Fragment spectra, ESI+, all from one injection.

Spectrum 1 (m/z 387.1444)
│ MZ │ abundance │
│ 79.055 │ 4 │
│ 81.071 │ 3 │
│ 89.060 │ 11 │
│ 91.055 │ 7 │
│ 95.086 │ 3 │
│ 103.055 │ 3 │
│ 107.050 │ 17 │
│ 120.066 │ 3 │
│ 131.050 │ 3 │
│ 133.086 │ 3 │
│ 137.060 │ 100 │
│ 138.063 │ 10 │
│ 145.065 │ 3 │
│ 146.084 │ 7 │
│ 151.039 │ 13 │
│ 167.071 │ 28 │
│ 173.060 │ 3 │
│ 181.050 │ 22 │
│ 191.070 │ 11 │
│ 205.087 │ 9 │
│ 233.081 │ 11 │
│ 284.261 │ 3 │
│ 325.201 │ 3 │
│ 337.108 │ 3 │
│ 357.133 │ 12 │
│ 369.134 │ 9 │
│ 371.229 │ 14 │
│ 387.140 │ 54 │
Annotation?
No confident match or formula. It comes off at 15.0 min.

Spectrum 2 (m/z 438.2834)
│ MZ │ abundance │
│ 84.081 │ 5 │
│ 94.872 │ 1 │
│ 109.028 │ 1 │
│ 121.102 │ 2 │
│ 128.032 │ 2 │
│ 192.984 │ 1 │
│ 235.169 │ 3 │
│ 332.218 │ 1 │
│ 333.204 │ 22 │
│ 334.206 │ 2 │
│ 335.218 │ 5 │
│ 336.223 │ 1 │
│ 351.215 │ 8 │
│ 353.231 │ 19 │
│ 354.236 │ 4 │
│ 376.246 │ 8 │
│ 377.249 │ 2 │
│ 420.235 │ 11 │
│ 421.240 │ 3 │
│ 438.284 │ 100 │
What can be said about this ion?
Not annotated. It comes off at 15.0 min.

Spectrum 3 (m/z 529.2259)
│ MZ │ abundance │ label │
│ 84.081 │ 1 │  │
│ 107.050 │ 1 │ C7H7O+ │
│ 173.890 │ 1 │  │
│ 187.095 │ 1 │ C7H16NaO4+ │
│ 241.771 │ 1 │  │
│ 245.062 │ 1 │  │
│ 268.262 │ 1 │  │
│ 281.174 │ 5 │ C14H26NaO4+ │
│ 380.393 │ 1 │  │
│ 443.225 │ 4 │  │
│ 485.237 │ 14 │ C22H38NaO10+ loss of CO2 │
│ 486.241 │ 3 │  │
│ 529.228 │ 100 │ C23H38NaO12+ precursor │
Best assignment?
C23H38NaO12+; most likely C23H38O12 as [M+Na]+. No structure assigned. This ion alone may not settle the call. Confidence 0.91. It comes off at 15.1 min.

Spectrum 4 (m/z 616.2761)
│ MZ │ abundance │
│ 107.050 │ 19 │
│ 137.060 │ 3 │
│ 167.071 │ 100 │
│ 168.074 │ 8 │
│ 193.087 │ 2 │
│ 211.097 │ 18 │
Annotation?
No annotation. It comes off at 15.2 min.

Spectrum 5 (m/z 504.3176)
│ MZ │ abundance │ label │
│ 67.055 │ 7 │ C5H7+ │
│ 69.034 │ 13 │ C4H5O+ │
│ 81.034 │ 12 │ C5H5O+ │
│ 81.070 │ 30 │ C6H9+ │
│ 85.029 │ 29 │ C4H5O2+ │
│ 91.054 │ 8 │ C7H7+ │
│ 93.070 │ 26 │ C7H9+ │
│ 95.086 │ 34 │ C7H11+ │
│ 97.029 │ 9 │ C5H5O2+ │
│ 105.070 │ 13 │ C8H9+ │
│ 107.050 │ 8 │ C7H7O+ │
│ 107.086 │ 22 │ C8H11+ │
│ 109.102 │ 36 │ C8H13+ │
│ 119.086 │ 10 │ C9H11+ │
│ 121.102 │ 13 │ C9H13+ │
│ 125.096 │ 8 │ C8H13O+ │
│ 127.039 │ 34 │ C6H7O3+ │
│ 133.101 │ 31 │ C10H13+ │
│ 135.117 │ 9 │ C10H15+ │
│ 137.060 │ 22 │ C8H9O2+ │
│ 147.117 │ 34 │ C11H15+ │
│ 203.180 │ 61 │ C15H23+ │
│ 205.072 │ 8 │ C8H13O6+ │
│ 219.175 │ 14 │ C15H23O+ │
│ 237.185 │ 14 │ C15H25O2+ │
│ 423.238 │ 9 │  │
│ 441.248 │ 8 │  │
│ 504.317 │ 100 │ C25H46NO9+ precursor │
Identity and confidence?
C25H46NO9+; most likely C25H42O9 as [M+NH4]+. No structure assigned. Confidence 0.98. It comes off at 15.2 min.

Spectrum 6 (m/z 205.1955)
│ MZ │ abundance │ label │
│ 67.055 │ 5 │ C5H7+ │
│ 69.034 │ 5 │  │
│ 69.071 │ 6 │ C5H9+ │
│ 81.034 │ 18 │  │
│ 81.071 │ 21 │ C6H9+ │
│ 85.029 │ 8 │  │
│ 88.022 │ 17 │  │
│ 93.071 │ 18 │ C7H9+ │
│ 95.086 │ 13 │ C7H11+ │
│ 97.029 │ 7 │  │
│ 105.071 │ 9 │ C8H9+ │
│ 107.086 │ 16 │ C8H11+ loss of C7H14 │
│ 109.102 │ 16 │ C8H13+ loss of C7H12 │
│ 116.053 │ 44 │  │
│ 117.071 │ 7 │  │
│ 121.102 │ 10 │ C9H13+ loss of C6H12 │
│ 123.117 │ 100 │ C9H15+ loss of C6H10 │
│ 124.121 │ 16 │  │
│ 135.117 │ 51 │ C10H15+ loss of C5H10 │
│ 136.121 │ 8 │  │
│ 145.065 │ 12 │  │
│ 149.024 │ 11 │  │
│ 149.133 │ 25 │ C11H17+ loss of C4H8 │
│ 160.076 │ 8 │  │
│ 173.060 │ 9 │  │
│ 188.071 │ 12 │  │
│ 188.091 │ 5 │  │
│ 205.196 │ 17 │ C15H25+ precursor │
Best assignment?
The ion is C15H25+. Confidence 1.00. It comes off at 15.2 min.

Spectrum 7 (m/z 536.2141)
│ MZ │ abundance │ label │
│ 67.055 │ 5 │ C5H7+ │
│ 69.034 │ 7 │ C4H5O+ │
│ 69.071 │ 13 │ C5H9+ │
│ 83.086 │ 4 │ C6H11+ │
│ 85.029 │ 13 │ C4H5O2+ │
│ 101.024 │ 14 │ C4H5O3+ │
│ 109.102 │ 5 │ C8H13+ │
│ 121.101 │ 4 │ C9H13+ │
│ 127.040 │ 16 │ C6H7O3+ │
│ 131.086 │ 4 │  │
│ 137.060 │ 4 │  │
│ 221.189 │ 5 │  │
│ 225.092 │ 7 │ C15H13O2+ │
│ 239.201 │ 19 │ C15H27O2+ │
│ 243.102 │ 100 │ C15H15O3+ │
│ 244.106 │ 14 │  │
│ 257.211 │ 12 │  │
│ 267.102 │ 25 │ C17H15O3+ │
│ 268.104 │ 5 │  │
│ 275.221 │ 6 │  │
│ 288.070 │ 6 │  │
│ 309.112 │ 14 │  │
│ 351.126 │ 5 │  │
│ 384.229 │ 5 │  │
│ 402.239 │ 30 │  │
│ 403.241 │ 4 │  │
│ 492.132 │ 7 │  │
│ 536.210 │ 6 │ C26H34NO11+ precursor │
Annotation?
C26H34NO11+; most likely C26H30O11 as [M+NH4]+. No structure assigned. Confidence 0.94. It comes off at 15.2 min.

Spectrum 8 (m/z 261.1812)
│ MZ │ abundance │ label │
│ 55.055 │ 12 │ C4H7+ │
│ 76.040 │ 3 │  │
│ 81.070 │ 3 │  │
│ 83.086 │ 15 │ C6H11+ │
│ 88.040 │ 53 │ C3H6NO2+ │
│ 98.097 │ 10 │ C6H12N+ │
│ 126.092 │ 23 │ C7H12NO+ │
│ 127.095 │ 3 │  │
│ 143.118 │ 100 │ C7H15N2O+ │
│ 144.122 │ 11 │  │
│ 158.118 │ 5 │ C8H16NO2+ │
│ 175.145 │ 63 │ C8H19N2O2+ loss of C4H6O2 │
│ 176.148 │ 9 │  │
│ 187.108 │ 8 │ C8H15N2O3+ loss of C4H10O │
│ 201.124 │ 36 │ C9H17N2O3+ loss of C3H8O │
│ 202.126 │ 5 │  │
│ 229.155 │ 5 │ C11H21N2O3+ loss of CH4O │
│ 261.184 │ 5 │ C12H25N2O4+ precursor │
Best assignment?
C12H25N2O4+; most likely C12H24N2O4 as [M+H]+. No structure assigned. Likely class: Carboxylic acids and derivatives. Confidence 0.93. It comes off at 15.3 min.

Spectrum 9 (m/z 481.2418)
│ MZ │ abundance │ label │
│ 97.066 │ 1 │  │
│ 243.048 │ 14 │ C8H12NaO7+ │
│ 244.052 │ 1 │  │
│ 245.064 │ 22 │ C8H14NaO7+ │
│ 246.067 │ 1 │  │
│ 259.167 │ 2 │  │
│ 261.183 │ 2 │ C15H26NaO2+ │
│ 422.257 │ 1 │  │
│ 481.242 │ 100 │ C23H38NaO9+ precursor │
Best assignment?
C23H38NaO9+; most likely C23H38O9 as [M+Na]+. No structure assigned. Confidence 0.92. It comes off at 15.3 min.

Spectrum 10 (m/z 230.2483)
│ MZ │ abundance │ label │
│ 57.071 │ 9 │ C4H9+ │
│ 58.066 │ 2 │  │
│ 62.061 │ 7 │ C2H8NO+ │
│ 69.034 │ 5 │  │
│ 71.086 │ 6 │ C5H11+ │
│ 86.061 │ 19 │  │
│ 88.077 │ 5 │ C4H10NO+ │
│ 98.061 │ 2 │  │
│ 104.071 │ 3 │  │
│ 109.102 │ 2 │  │
│ 144.081 │ 4 │  │
│ 156.175 │ 12 │ C10H22N+ loss of C4H10O │
│ 157.179 │ 2 │  │
│ 171.118 │ 2 │  │
│ 174.186 │ 67 │ C10H24NO+ loss of C4H8 │
│ 175.189 │ 9 │  │
│ 185.072 │ 2 │  │
│ 213.066 │ 5 │  │
│ 230.249 │ 100 │ C14H32NO+ precursor │
What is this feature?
C14H32NO+; most likely C14H31NO as [M+H]+. No structure assigned. Confidence 0.95. It comes off at 15.3 min.

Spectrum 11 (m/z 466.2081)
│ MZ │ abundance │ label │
│ 69.034 │ 15 │ C4H5O+ │
│ 81.034 │ 16 │ C5H5O+ │
│ 85.029 │ 12 │ C4H5O2+ │
│ 93.071 │ 10 │ C7H9+ │
│ 97.029 │ 7 │ C5H5O2+ │
│ 103.040 │ 12 │ C4H7O3+ │
│ 107.050 │ 7 │ C7H7O+ │
│ 109.029 │ 19 │ C6H5O2+ │
│ 121.065 │ 70 │ C8H9O+ │
│ 122.069 │ 7 │  │
│ 127.040 │ 15 │ C6H7O3+ │
│ 137.060 │ 28 │ C8H9O2+ │
│ 151.076 │ 37 │ C9H11O2+ │
│ 152.079 │ 6 │  │
│ 161.060 │ 6 │ C10H9O2+ │
│ 187.061 │ 22 │ C8H11O5+ │
│ 205.071 │ 7 │ C8H13O6+ │
│ 245.118 │ 100 │ C15H17O3+ │
│ 246.121 │ 21 │  │
│ 269.118 │ 28 │ C17H17O3+ │
│ 270.121 │ 3 │  │
│ 287.130 │ 16 │ C17H19O4+ │
│ 311.129 │ 9 │  │
│ 335.129 │ 18 │ C21H19O4+ │
│ 336.132 │ 6 │  │
│ 353.140 │ 14 │ C21H21O5+ │
│ 367.210 │ 6 │  │
│ 395.149 │ 5 │  │
Annotation?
C23H32NO9+; most likely C23H28O9 as [M+NH4]+. No structure assigned. Likely class: Stilbenes. Confidence 1.00. It comes off at 15.3 min.
Chance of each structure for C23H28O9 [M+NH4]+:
- COc1cc(CCc2cccc(O)c2)cc(OC2OC(COC(C)=O)C(O)C(O)C2O)c1 (in silico) (13%)
- not listed (87%)

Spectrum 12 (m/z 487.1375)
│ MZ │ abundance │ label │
│ 57.034 │ 4 │ C3H5O+ │
│ 69.071 │ 3 │ C5H9+ │
│ 73.029 │ 6 │ C3H5O2+ │
│ 81.066 │ 3 │  │
│ 117.055 │ 30 │ C5H9O3+ │
│ 123.042 │ 4 │  │
│ 130.905 │ 3 │  │
│ 137.060 │ 5 │ C8H9O2+ │
│ 192.176 │ 4 │  │
│ 287.118 │ 4 │  │
│ 438.673 │ 3 │  │
│ 487.136 │ 100 │ C23H28KO9+ precursor │
Identity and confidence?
C23H28KO9+; most likely C23H28O9 as [M+K]+. No structure assigned. Likely class: Stilbenes. This ion alone may not settle the call. Confidence 0.93. It comes off at 15.3 min.

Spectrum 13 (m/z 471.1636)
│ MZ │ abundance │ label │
│ 55.019 │ 3 │  │
│ 58.948 │ 3 │  │
│ 81.070 │ 4 │  │
│ 105.070 │ 41 │ C8H9+ │
│ 110.088 │ 3 │  │
│ 115.054 │ 4 │ C9H7+ │
│ 120.028 │ 3 │  │
│ 133.066 │ 42 │ C9H9O+ │
│ 161.060 │ 100 │ C10H9O2+ │
│ 162.063 │ 5 │  │
│ 184.050 │ 4 │  │
│ 191.071 │ 7 │ C11H11O3+ │
│ 193.087 │ 31 │ C11H13O3+ │
│ 215.068 │ 18 │ C11H12NaO3+ │
│ 351.216 │ 7 │  │
│ 372.243 │ 15 │  │
│ 411.142 │ 14 │  │
│ 428.205 │ 3 │  │
│ 471.165 │ 56 │ C23H28NaO9+ precursor │
Best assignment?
C23H28NaO9+; most likely C23H28O9 as [M+Na]+. No structure assigned. Confidence 0.97. It comes off at 15.4 min.
Chance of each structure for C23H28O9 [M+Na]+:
- COc1cc(C(O)C(CO)Oc2c(OC)cc(C=CCOC(C)=O)cc2OC)ccc1O (in silico) (10%)
- not listed (90%)

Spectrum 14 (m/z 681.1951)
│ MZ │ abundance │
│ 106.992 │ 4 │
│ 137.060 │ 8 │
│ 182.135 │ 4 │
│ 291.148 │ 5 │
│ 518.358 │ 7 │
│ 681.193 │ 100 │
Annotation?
No confident match or formula. It comes off at 15.4 min.

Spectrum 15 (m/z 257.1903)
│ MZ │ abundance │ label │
│ 67.055 │ 48 │ C5H7+ │
│ 69.071 │ 23 │ C5H9+ │
│ 81.071 │ 47 │ C6H9+ │
│ 83.086 │ 22 │ C6H11+ │
│ 93.071 │ 22 │ C7H9+ │
│ 95.086 │ 50 │ C7H11+ │
│ 109.102 │ 26 │ C8H13+ │
│ 117.070 │ 56 │ C9H9+ │
│ 119.086 │ 32 │ C9H11+ │
│ 129.070 │ 47 │ C10H9+ │
│ 131.086 │ 100 │ C10H11+ │
│ 133.101 │ 24 │ C10H13+ │
│ 141.070 │ 21 │ C11H9+ │
│ 143.086 │ 24 │ C11H11+ │
│ 145.102 │ 68 │ C11H13+ │
│ 155.086 │ 26 │ C12H11+ │
│ 157.101 │ 36 │ C12H13+ │
│ 158.068 │ 28 │  │
│ 159.117 │ 85 │ C12H15+ loss of C6H10O │
│ 169.102 │ 23 │ C13H13+ loss of C5H12O │
│ 171.118 │ 51 │ C13H15+ loss of C5H10O │
│ 173.133 │ 50 │ C13H17+ loss of C5H8O │
│ 183.118 │ 57 │ C14H15+ loss of C4H10O │
│ 197.133 │ 43 │ C15H17+ loss of C3H8O │
│ 221.154 │ 22 │  │
│ 229.087 │ 25 │  │
│ 239.181 │ 74 │ C18H23+ loss of H2O │
│ 257.192 │ 98 │ C18H25O+ precursor │
Annotation?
The ion is C18H25O+. Confidence 1.00. It comes off at 15.4 min.

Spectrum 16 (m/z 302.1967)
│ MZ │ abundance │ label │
│ 60.045 │ 41 │ C2H6NO+ │
│ 67.055 │ 13 │ C5H7+ │
│ 69.071 │ 7 │ C5H9+ │
│ 81.071 │ 30 │ C6H9+ │
│ 83.086 │ 6 │ C6H11+ │
│ 88.040 │ 20 │ C3H6NO2+ │
│ 91.055 │ 6 │ C7H7+ │
│ 93.071 │ 8 │ C7H9+ │
│ 95.086 │ 36 │ C7H11+ │
│ 97.066 │ 6 │ C6H9O+ │
│ 102.092 │ 13 │ C5H12NO+ │
│ 105.071 │ 5 │ C8H9+ │
│ 106.051 │ 100 │ C3H8NO3+ │
│ 107.086 │ 6 │ C8H11+ │
│ 109.065 │ 4 │ C7H9O+ │
│ 109.102 │ 14 │ C8H13+ │
│ 121.102 │ 12 │ C9H13+ │
│ 123.118 │ 13 │ C9H15+ │
│ 125.097 │ 5 │ C8H13O+ │
│ 133.102 │ 5 │ C10H13+ │
│ 137.061 │ 6 │ C8H9O2+ │
│ 148.061 │ 4 │ C5H10NO4+ │
│ 161.133 │ 14 │ C12H17+ │
│ 211.074 │ 4 │  │
│ 245.114 │ 7 │  │
│ 256.105 │ 7 │  │
│ 284.186 │ 34 │ C15H26NO4+ loss of H2O │
│ 302.196 │ 24 │ C15H28NO5+ precursor │
Identity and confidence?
C15H28NO5+; most likely C15H27NO5 as [M+H]+. No structure assigned. Confidence 0.96. It comes off at 15.4 min.

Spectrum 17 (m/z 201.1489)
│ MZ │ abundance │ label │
│ 55.055 │ 27 │ C4H7+ │
│ 60.082 │ 18 │  │
│ 67.055 │ 14 │ C5H7+ │
│ 69.071 │ 15 │ C5H9+ │
│ 71.050 │ 16 │ C4H7O+ │
│ 73.065 │ 14 │ C4H9O+ │
│ 79.055 │ 20 │ C6H7+ │
│ 81.071 │ 100 │ C6H9+ │
│ 83.086 │ 55 │ C6H11+ │
│ 95.086 │ 91 │ C7H11+ │
│ 97.029 │ 28 │ C5H5O2+ │
│ 97.102 │ 25 │ C7H13+ │
│ 102.092 │ 18 │  │
│ 105.070 │ 22 │ C8H9+ loss of C3H12O3 │
│ 107.086 │ 31 │ C8H11+ loss of C3H10O3 │
│ 123.056 │ 33 │  │
│ 125.024 │ 22 │  │
│ 126.091 │ 16 │  │
│ 137.133 │ 57 │ C10H17+ loss of CH2O2 + H2O │
│ 138.136 │ 14 │  │
│ 145.102 │ 31 │  │
│ 147.117 │ 23 │ C11H15+ loss of 3 H2O │
│ 159.117 │ 20 │  │
│ 160.076 │ 17 │  │
│ 183.077 │ 16 │  │
│ 184.098 │ 15 │  │
│ 184.134 │ 14 │  │
│ 201.149 │ 56 │ C11H21O3+ precursor │
Best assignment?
C11H21O3+; most likely C11H20O3 as [M+H]+. No structure assigned. Confidence 0.97. It comes off at 15.5 min.

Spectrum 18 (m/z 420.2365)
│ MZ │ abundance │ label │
│ 81.071 │ 1 │ C6H9+ │
│ 93.071 │ 1 │ C7H9+ │
│ 95.086 │ 1 │ C7H11+ │
│ 109.028 │ 1 │ C6H5O2+ │
│ 123.081 │ 1 │ C8H11O+ │
│ 127.040 │ 1 │ C6H7O3+ │
│ 128.032 │ 2 │ C3H7NNaO3+ │
│ 137.133 │ 1 │ C10H17+ │
│ 177.055 │ 1 │ C10H9O3+ │
│ 179.119 │ 5 │  │
│ 191.893 │ 1 │  │
│ 276.118 │ 1 │  │
│ 292.153 │ 1 │ C14H23NNaO4+ │
│ 297.183 │ 1 │  │
│ 315.194 │ 3 │  │
│ 330.206 │ 1 │ C18H29NNaO3+ loss of C3H6O3 │
│ 331.187 │ 4 │  │
│ 334.202 │ 2 │ C19H28NO4+ loss of C2H7NaO2 │
│ 337.318 │ 1 │  │
│ 348.216 │ 1 │ C18H31NNaO4+ loss of C3H4O2 │
│ 349.200 │ 11 │ C18H30NaO5+ loss of C3H5NO │
│ 350.204 │ 2 │  │
│ 384.216 │ 2 │  │
│ 393.336 │ 1 │  │
│ 402.227 │ 12 │ C21H33NNaO5+ loss of H2O │
│ 403.229 │ 3 │  │
│ 420.237 │ 100 │ C21H35NNaO6+ precursor │
Annotation?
C21H35NNaO6+; most likely C21H35NO6 as [M+Na]+. No structure assigned. Confidence 0.96. It comes off at 15.5 min.

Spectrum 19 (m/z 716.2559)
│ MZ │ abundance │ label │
│ 81.034 │ 3 │  │
│ 117.034 │ 3 │  │
│ 137.060 │ 16 │ C8H9O2+ │
│ 145.029 │ 30 │ C9H5O2+ │
│ 146.032 │ 2 │  │
│ 151.039 │ 4 │  │
│ 177.055 │ 100 │ C10H9O3+ │
│ 178.059 │ 9 │  │
│ 189.055 │ 12 │ C11H9O3+ │
│ 195.066 │ 3 │  │
│ 207.066 │ 3 │  │
│ 321.098 │ 4 │ C16H17O7+ │
│ 339.108 │ 11 │ C16H19O8+ │
│ 340.111 │ 2 │  │
│ 351.109 │ 10 │ C17H19O8+ │
What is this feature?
C35H42NO15+; most likely C35H38O15 as [M+NH4]+. No structure assigned. Likely class: Organooxygen compounds. Confidence 0.97. It comes off at 15.5 min.

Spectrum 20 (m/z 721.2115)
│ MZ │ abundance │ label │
│ 81.034 │ 3 │ C5H5O+ │
│ 117.035 │ 4 │ C8H5O+ │
│ 122.037 │ 1 │  │
│ 137.060 │ 38 │ C8H9O2+ │
│ 138.064 │ 3 │  │
│ 145.029 │ 30 │ C9H5O2+ │
│ 146.033 │ 3 │  │
│ 159.042 │ 14 │ C8H8NaO2+ │
│ 177.055 │ 64 │ C10H9O3+ │
│ 178.059 │ 7 │  │
│ 201.053 │ 1 │  │
│ 247.058 │ 47 │ C11H12NaO5+ │
│ 248.062 │ 7 │  │
│ 321.099 │ 3 │ C16H17O7+ │
│ 361.091 │ 7 │ C16H18NaO8+ │
│ 585.156 │ 6 │  │
│ 586.164 │ 2 │  │
│ 721.212 │ 100 │ C35H38NaO15+ precursor │
What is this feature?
C35H38NaO15+; most likely C35H38O15 as [M+Na]+. No structure assigned. This ion alone may not settle the call. Confidence 0.91. It comes off at 15.5 min.

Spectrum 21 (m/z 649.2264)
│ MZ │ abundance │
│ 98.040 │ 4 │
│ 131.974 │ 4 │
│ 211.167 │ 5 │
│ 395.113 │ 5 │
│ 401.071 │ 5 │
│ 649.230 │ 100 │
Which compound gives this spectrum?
No annotation. It comes off at 15.5 min.

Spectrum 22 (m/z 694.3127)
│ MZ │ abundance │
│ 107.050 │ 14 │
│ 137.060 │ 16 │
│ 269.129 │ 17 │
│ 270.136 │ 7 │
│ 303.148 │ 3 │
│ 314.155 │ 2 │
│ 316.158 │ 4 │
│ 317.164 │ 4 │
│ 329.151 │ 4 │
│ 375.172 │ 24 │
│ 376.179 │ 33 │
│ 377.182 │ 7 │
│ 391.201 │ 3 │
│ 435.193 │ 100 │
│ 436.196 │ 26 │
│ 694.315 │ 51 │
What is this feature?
Not annotated. It comes off at 15.7 min.

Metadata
Source: Cyrtopodium glutiniferum
Mass spectrometer: Q Exactive Plus
Preparation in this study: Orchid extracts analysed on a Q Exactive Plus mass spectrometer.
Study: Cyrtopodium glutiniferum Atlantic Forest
